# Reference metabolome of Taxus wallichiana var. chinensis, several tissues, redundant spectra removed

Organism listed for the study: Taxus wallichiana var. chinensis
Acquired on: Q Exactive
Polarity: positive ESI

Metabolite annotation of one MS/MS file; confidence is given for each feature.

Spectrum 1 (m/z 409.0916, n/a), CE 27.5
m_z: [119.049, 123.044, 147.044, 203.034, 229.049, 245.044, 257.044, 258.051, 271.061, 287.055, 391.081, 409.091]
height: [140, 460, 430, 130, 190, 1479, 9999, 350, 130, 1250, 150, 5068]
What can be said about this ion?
Likely formula C22H16O8 ([M+H]+, ion C22H17O8+).
Peaks:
409.091: C22H17O8+ precursor
287.055: C15H11O6+
257.044: C14H9O5+
245.044: C13H9O5+
147.044: C9H7O2+
123.044: C7H7O2+
Possible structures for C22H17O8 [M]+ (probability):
Oc1cc(O)c2cc3c4c(c(O)cc3[o+]c2c1)CC(O)C(c1ccc(O)c(O)c1)O4, p=14%
something else, p=86%

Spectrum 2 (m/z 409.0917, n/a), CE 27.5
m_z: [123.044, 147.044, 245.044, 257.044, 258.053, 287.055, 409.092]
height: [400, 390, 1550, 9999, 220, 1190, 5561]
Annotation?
Likely formula C22H16O8 ([M+H]+, ion C22H17O8+).
Peaks:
409.092: C22H17O8+ precursor
287.055: C15H11O6+
257.044: C14H9O5+
245.044: C13H9O5+
123.044: C7H7O2+
Possible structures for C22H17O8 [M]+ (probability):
Oc1cc(O)c2cc3c4c(c(O)cc3[o+]c2c1)CC(O)C(c1ccc(O)c(O)c1)O4, p=14%
something else, p=86%

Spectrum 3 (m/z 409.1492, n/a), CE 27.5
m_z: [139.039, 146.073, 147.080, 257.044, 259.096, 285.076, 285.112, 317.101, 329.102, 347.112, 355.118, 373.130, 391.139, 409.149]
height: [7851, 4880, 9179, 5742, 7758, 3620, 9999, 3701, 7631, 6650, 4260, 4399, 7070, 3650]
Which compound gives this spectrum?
Likely formula C20H24O9 ([M+H]+, ion C20H25O9+).
Peaks:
409.149: C20H25O9+ precursor
391.139: C20H23O8+ loss of H2O
373.130: C20H21O7+ loss of 2 H2O
355.118: C20H19O6+ loss of 3 H2O
347.112: C18H19O7+ loss of C2H6O2
329.102: C18H17O6+ loss of C2H8O3
317.101: C17H17O6+ loss of C3H8O3
285.112: C17H17O4+
259.096: C15H15O4+
147.080: C10H11O+
146.073: C10H10O+•
139.039: C7H7O3+
